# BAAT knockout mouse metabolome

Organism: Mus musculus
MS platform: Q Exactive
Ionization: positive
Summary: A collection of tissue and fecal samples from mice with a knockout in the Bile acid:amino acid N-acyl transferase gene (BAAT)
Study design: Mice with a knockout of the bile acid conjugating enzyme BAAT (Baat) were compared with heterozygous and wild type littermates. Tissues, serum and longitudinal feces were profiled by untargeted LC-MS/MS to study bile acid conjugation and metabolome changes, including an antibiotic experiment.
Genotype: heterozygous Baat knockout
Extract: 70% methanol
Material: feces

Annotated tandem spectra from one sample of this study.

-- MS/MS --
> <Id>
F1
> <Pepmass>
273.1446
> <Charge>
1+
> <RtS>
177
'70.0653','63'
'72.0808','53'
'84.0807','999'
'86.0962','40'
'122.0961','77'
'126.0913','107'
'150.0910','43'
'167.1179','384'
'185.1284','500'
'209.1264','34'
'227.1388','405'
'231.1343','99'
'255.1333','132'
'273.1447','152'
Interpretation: C12H21N2O5+; most likely C12H20N2O5 as [M+H]+. No structure assigned. Confidence 0.89.
Peak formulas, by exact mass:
273.1447: precursor
255.1333: C12H19N2O4+ (loss of H2O)
231.1343: C10H19N2O4+ (loss of C2H2O)
227.1388: C11H19N2O3+ (loss of CH2O2)
185.1284: C9H17N2O2+ (loss of C3H4O3)
167.1179: C9H15N2O+
150.0910: C9H12NO+
126.0913: C7H12NO+
122.0961: C8H12N+
84.0807: C5H10N+
72.0808: C4H10N+
70.0653: C4H8N+
Structure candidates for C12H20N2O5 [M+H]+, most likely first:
2-acetamido-6-(4-hydroxy-2-oxopyrrolidin-1-yl)hexanoic acid, CC(=O)NC(CCCCN1CC(O)CC1=O)C(=O)O (0.50)
something else (0.50)

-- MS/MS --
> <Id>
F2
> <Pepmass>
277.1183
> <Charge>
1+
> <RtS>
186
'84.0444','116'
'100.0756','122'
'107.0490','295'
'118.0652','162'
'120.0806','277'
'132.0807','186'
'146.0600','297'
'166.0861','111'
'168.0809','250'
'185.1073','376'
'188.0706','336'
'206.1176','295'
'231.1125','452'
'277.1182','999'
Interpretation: C14H17N2O4+; most likely C14H16N2O4 as [M+H]+. No structure assigned. Confidence 0.89.
Peak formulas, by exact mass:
277.1182: precursor
231.1125: C13H15N2O2+ (loss of CH2O2)
206.1176: C12H16NO2+ (loss of C2HNO2)
188.0706: C11H10NO2+ (loss of C3H7NO2)
185.1073: C12H13N2+ (loss of C2H4O4)
168.0809: C12H10N+
166.0861: C9H12NO2+
146.0600: C9H8NO+
132.0807: C9H10N+
120.0806: C8H10N+
118.0652: C8H8N+
107.0490: C7H7O+
100.0756: C5H10NO+
84.0444: C4H6NO+
Structure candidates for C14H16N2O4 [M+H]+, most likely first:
N#CCCC(NC(Cc1ccccc1)C(=O)O)C(=O)O (in silico) (0.09)
2-(1-carboxyethylamino)-3-(1H-indol-3-yl)propanoic acid, CC(NC(Cc1c[nH]c2ccccc12)C(=O)O)C(=O)O (0.04)
something else (0.87)

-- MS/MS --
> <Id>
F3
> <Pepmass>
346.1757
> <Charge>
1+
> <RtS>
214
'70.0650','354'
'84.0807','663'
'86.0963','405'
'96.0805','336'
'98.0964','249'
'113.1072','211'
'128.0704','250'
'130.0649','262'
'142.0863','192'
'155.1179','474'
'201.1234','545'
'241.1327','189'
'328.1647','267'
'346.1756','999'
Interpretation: Ion formula probably C18H24N3O4+. Confidence 0.70.
Peak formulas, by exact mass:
346.1756: precursor
328.1647: C18H22N3O3+ (loss of H2O)
241.1327: C15H17N2O+
201.1234: C9H17N2O3+
155.1179: C8H15N2O+
142.0863: C7H12NO2+
130.0649: C9H8N+
128.0704: C6H10NO2+
113.1072: C6H13N2+
98.0964: C6H12N+
96.0805: C6H10N+
86.0963: C5H12N+
84.0807: C5H10N+
70.0650: C4H8N+
Structure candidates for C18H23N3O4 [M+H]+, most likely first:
CC(=O)NC(CCCCNCC(=O)c1c[nH]c2ccccc12)C(=O)O (in silico) (0.16)
something else (0.84)

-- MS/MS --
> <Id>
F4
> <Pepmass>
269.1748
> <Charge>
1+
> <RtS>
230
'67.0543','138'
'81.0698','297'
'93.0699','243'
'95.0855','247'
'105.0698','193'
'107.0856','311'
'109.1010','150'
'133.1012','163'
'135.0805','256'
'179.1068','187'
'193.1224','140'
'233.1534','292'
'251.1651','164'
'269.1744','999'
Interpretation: The ion is C15H25O4+. Confidence 1.00.
Peak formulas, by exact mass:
269.1744: precursor
233.1534: C15H21O2+ (loss of 2 H2O)
193.1224: C12H17O2+ (loss of C3H8O2)
179.1068: C11H15O2+ (loss of C4H10O2)
135.0805: C9H11O+
133.1012: C10H13+
109.1010: C8H13+
107.0856: C8H11+
105.0698: C8H9+
95.0855: C7H11+
93.0699: C7H9+
81.0698: C6H9+
67.0543: C5H7+
Structure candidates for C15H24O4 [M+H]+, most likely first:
CC1CCC2C(C)COC3OC4(C)CCC1C32OO4 (0.07)
Deoxydihydro-artemisinin, CC1CCC2C(C)C(O)OC3OC4(C)CCC1C32O4 (0.06)
something else (0.87)

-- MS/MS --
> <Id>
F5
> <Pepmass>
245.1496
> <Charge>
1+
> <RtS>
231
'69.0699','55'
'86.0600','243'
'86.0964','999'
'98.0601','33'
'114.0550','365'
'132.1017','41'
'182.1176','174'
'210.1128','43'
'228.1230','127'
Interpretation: C11H21N2O4+; most likely C11H20N2O4 as [M+H]+. No structure assigned. Class: Carboxylic acids and derivatives. Confidence 0.98.
Peak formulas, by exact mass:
228.1230: C11H18NO4+ (loss of NH3)
210.1128: C11H16NO3+ (loss of H2O + NH3)
182.1176: C10H16NO2+ (loss of CH5NO2)
132.1017: C6H14NO2+
114.0550: C5H8NO2+
86.0964: C5H12N+
86.0600: C4H8NO+
69.0699: C5H9+
Structure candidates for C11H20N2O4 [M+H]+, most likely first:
CC(C)CC(NC(=O)CCCC(N)=O)C(=O)O (in silico) (0.11)
CCC(C)C(NC(=O)CCCC(N)=O)C(=O)O (in silico) (0.07)
something else (0.82)

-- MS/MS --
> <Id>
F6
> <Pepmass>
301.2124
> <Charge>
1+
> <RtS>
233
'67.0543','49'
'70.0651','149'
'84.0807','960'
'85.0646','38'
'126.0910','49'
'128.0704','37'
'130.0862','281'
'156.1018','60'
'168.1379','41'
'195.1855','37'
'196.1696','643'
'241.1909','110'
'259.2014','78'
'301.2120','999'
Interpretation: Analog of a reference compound (CCCCCCNCCCCC(NC(C)=O)C(=O)O); mass difference +27.9949, +CO. Likely C15H28N2O4, observed as [M+H]+. The scaffold is a hypothesis.
Peak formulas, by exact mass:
301.2120: precursor
259.2014: C13H27N2O3+ (loss of C2H2O)
241.1909: C13H25N2O2+ (loss of C2H4O2)
196.1696: C12H22NO+
130.0862: C6H12NO2+
126.0910: C7H12NO+
85.0646: C5H9O+
84.0807: C5H10N+
67.0543: C5H7+

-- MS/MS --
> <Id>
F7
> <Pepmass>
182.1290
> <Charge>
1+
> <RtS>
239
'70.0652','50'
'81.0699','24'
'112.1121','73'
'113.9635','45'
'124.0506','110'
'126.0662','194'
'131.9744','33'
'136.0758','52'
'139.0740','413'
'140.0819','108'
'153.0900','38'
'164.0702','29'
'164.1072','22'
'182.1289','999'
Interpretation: C9H16N3O+; most likely C9H15N3O as [M+H]+. No structure assigned. Confidence 0.90.
Peak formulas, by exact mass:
182.1289: precursor
140.0819: C6H10N3O+ (loss of C3H6)
139.0740: C6H9N3O+•
136.0758: C8H10NO+ (loss of CH6N2)
126.0662: C5H8N3O+ (loss of C4H8)
124.0506: C5H6N3O+ (loss of C4H10)
112.1121: C7H14N+ (loss of C2H2N2O)
81.0699: C6H9+
70.0652: C4H8N+

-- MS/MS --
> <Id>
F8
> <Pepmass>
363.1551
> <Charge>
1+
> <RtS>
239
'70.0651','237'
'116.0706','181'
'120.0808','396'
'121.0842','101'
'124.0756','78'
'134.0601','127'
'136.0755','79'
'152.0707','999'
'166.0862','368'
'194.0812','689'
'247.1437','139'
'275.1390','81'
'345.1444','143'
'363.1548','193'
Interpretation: C18H23N2O6+; most likely C18H22N2O6 as [M+H]+. No structure assigned. Confidence 0.81.
Peak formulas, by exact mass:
363.1548: precursor
345.1444: C18H21N2O5+ (loss of H2O)
275.1390: C15H19N2O3+ (loss of C3H4O3)
247.1437: C14H19N2O2+
194.0812: C10H12NO3+
166.0862: C9H12NO2+
152.0707: C8H10NO2+
136.0755: C8H10NO+
134.0601: C8H8NO+
124.0756: C7H10NO+
120.0808: C8H10N+
116.0706: C5H10NO2+
70.0651: C4H8N+

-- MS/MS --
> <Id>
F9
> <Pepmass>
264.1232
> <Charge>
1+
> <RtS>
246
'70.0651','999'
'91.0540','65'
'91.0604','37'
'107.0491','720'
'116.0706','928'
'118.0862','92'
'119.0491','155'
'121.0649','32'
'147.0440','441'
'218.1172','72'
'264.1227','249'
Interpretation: The ion is C14H18NO4+. Class: Carboxylic acids and derivatives. Confidence 1.00.
Peak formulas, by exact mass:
264.1227: precursor
218.1172: C13H16NO2+ (loss of CH2O2)
147.0440: C9H7O2+
119.0491: C8H7O+
118.0862: C5H12NO2+
116.0706: C5H10NO2+
107.0491: C7H7O+
91.0540: C7H7+
70.0651: C4H8N+

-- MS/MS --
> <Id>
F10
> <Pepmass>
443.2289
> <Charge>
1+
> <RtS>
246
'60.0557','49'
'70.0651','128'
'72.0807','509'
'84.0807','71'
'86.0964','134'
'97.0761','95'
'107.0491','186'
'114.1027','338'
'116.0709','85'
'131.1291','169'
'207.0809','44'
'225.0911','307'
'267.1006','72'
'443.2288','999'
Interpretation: C23H31N4O5+; most likely C23H30N4O5 as [M+H]+. No structure assigned. Confidence 0.94.
Peak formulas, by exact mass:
443.2288: precursor
267.1006: C17H15O3+
225.0911: C15H13O2+
207.0809: C15H11O+
131.1291: C5H15N4+
116.0709: C5H10NO2+
114.1027: C5H12N3+
107.0491: C7H7O+
97.0761: C5H9N2+
86.0964: C5H12N+
84.0807: C5H10N+
72.0807: C4H10N+
70.0651: C4H8N+

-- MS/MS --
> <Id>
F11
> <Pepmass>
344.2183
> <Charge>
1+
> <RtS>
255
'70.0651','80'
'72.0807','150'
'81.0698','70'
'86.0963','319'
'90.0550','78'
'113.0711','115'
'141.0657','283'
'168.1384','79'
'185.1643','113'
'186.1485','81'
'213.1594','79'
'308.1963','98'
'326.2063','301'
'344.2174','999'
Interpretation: C16H30N3O5+; most likely C16H29N3O5 as [M+H]+. No structure assigned. Confidence 0.70.
Peak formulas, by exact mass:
344.2174: precursor
326.2063: C16H28N3O4+ (loss of H2O)
308.1963: C16H26N3O3+ (loss of 2 H2O)
213.1594: C11H21N2O2+
186.1485: C10H20NO2+
185.1643: C10H21N2O+
168.1384: C10H18NO+
141.0657: C6H9N2O2+
113.0711: C5H9N2O+
90.0550: C3H8NO2+
86.0963: C5H12N+
81.0698: C6H9+
72.0807: C4H10N+
70.0651: C4H8N+

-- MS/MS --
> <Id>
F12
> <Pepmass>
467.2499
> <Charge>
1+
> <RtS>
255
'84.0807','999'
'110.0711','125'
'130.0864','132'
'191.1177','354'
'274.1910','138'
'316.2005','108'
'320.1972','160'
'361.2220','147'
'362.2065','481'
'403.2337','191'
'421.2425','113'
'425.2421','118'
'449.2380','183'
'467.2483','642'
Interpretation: C22H35N4O7+; most likely C22H34N4O7 as [M+H]+. No structure assigned. Confidence 0.94.
Peak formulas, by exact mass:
467.2483: precursor
449.2380: C22H33N4O6+ (loss of H2O)
403.2337: C21H31N4O4+ (loss of CH2O2 + H2O)
362.2065: C19H28N3O4+
320.1972: C17H26N3O3+
274.1910: C16H24N3O+
191.1177: C11H15N2O+
130.0864: C6H12NO2+
110.0711: C5H8N3+
84.0807: C5H10N+

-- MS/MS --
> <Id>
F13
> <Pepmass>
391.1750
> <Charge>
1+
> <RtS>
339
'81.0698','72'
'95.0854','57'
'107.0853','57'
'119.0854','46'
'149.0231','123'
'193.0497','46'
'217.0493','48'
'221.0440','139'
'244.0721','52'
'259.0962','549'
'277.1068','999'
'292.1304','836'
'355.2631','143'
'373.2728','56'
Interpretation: C21H27O7+; most likely C21H26O7 as [M+H]+. No structure assigned. Confidence 0.82.
Peak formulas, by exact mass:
292.1304: C16H20O5+•
277.1068: C15H17O5+
259.0962: C15H15O4+
221.0440: C11H9O5+
217.0493: C12H9O4+
193.0497: C10H9O4+
149.0231: C8H5O3+
119.0854: C9H11+
107.0853: C8H11+
95.0854: C7H11+
81.0698: C6H9+

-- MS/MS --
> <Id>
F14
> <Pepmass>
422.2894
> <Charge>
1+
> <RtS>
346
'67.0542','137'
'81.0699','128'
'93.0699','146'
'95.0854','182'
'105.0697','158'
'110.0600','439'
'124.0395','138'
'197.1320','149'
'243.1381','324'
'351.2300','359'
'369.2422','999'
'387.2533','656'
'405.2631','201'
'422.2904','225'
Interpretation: The ion is C24H40NO5+. Confidence 0.91.
Peak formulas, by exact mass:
422.2904: precursor
405.2631: C24H37O5+ (loss of NH3)
387.2533: C24H35O4+ (loss of H2O + NH3)
369.2422: C24H33O3+ (loss of 2 H2O + NH3)
197.1320: C15H17+
105.0697: C8H9+
95.0854: C7H11+
93.0699: C7H9+
81.0699: C6H9+
67.0542: C5H7+

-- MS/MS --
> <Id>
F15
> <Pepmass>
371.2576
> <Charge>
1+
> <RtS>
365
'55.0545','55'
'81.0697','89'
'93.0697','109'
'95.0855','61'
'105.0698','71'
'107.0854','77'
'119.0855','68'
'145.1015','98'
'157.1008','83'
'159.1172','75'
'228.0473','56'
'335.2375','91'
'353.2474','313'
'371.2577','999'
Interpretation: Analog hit: Deoxycholic acid | CC(CCC(=O)O)C1CCC2C3CCC4CC(O)CCC4(C)C3CC(O)C12C | [M+H-H2O]+ | delta -4.0313 | -H4. Ion formula C24H35O3+. The scaffold is a hypothesis.
Peak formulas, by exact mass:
371.2577: precursor
353.2474: C24H33O2+ (loss of H2O)
335.2375: C24H31O+ (loss of 2 H2O)
159.1172: C12H15+
157.1008: C12H13+
145.1015: C11H13+
119.0855: C9H11+
107.0854: C8H11+
105.0698: C8H9+
95.0855: C7H11+
93.0697: C7H9+
81.0697: C6H9+
55.0545: C4H7+

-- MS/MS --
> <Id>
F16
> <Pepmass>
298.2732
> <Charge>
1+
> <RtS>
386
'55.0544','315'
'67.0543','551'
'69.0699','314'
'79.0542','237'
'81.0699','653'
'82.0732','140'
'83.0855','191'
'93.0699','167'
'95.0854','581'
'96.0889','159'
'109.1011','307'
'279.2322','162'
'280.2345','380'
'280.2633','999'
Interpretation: The ion is C18H36NO2+. Confidence 0.97.
Peak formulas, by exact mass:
280.2633: C18H34NO+ (loss of H2O)
109.1011: C8H13+
95.0854: C7H11+
93.0699: C7H9+
83.0855: C6H11+
81.0699: C6H9+
79.0542: C6H7+
69.0699: C5H9+
67.0543: C5H7+
55.0544: C4H7+

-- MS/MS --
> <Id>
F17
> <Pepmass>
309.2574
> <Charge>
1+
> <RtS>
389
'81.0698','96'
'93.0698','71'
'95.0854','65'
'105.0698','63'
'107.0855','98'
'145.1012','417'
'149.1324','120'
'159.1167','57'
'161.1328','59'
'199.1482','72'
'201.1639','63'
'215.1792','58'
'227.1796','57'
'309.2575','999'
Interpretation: The ion is C23H33+. May be an in-source fragment. Confidence 0.95.
Peak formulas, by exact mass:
309.2575: precursor
227.1796: C17H23+ (loss of C6H10)
215.1792: C16H23+ (loss of C7H10)
201.1639: C15H21+
199.1482: C15H19+
161.1328: C12H17+
159.1167: C12H15+
149.1324: C11H17+
145.1012: C11H13+
107.0855: C8H11+
105.0698: C8H9+
95.0854: C7H11+
93.0698: C7H9+
81.0698: C6H9+

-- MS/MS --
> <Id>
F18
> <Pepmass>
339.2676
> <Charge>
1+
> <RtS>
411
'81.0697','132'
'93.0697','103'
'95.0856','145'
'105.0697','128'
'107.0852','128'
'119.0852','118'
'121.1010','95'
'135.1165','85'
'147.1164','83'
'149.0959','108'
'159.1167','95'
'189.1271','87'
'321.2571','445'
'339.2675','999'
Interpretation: Ion formula probably C24H35O+. Confidence 0.80.
Peak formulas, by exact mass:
339.2675: precursor
321.2571: C24H33+ (loss of H2O)
189.1271: C13H17O+
159.1167: C12H15+
149.0959: C10H13O+
147.1164: C11H15+
135.1165: C10H15+
121.1010: C9H13+
119.0852: C9H11+
107.0852: C8H11+
105.0697: C8H9+
95.0856: C7H11+
93.0697: C7H9+
81.0697: C6H9+

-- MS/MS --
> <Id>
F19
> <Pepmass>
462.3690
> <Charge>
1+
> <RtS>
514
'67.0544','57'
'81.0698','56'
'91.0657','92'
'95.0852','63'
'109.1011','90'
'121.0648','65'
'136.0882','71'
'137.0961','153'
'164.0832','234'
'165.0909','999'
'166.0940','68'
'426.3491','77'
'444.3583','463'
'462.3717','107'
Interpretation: Formula C27H47N3O3 ([M+H]+), rings plus double bonds: 6. No structure assigned.
Peak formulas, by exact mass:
462.3717: precursor
444.3583: C27H46N3O2+ (loss of H2O)
426.3491: C27H44N3O+ (loss of 2 H2O)
165.0909: C10H13O2+
164.0832: C10H12O2+•
137.0961: C9H13O+
121.0648: C8H9O+
109.1011: C8H13+
95.0852: C7H11+
81.0698: C6H9+
67.0544: C5H7+

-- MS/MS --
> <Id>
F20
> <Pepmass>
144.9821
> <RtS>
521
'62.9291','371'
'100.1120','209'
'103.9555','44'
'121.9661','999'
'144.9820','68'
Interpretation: Not annotated.

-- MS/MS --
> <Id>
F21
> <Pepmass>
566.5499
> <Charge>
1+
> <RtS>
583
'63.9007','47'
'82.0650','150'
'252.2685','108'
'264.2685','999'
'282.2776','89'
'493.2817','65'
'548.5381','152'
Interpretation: Level 3: Cer 18:1;O2/18:0 | C36H71NO3 | [M+H]+. Double-bond positions are not determined.
Peak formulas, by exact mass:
548.5381: C36H70NO2+ (loss of H2O)
264.2685: C18H34N+
252.2685: C17H34N+
82.0650: C5H8N+
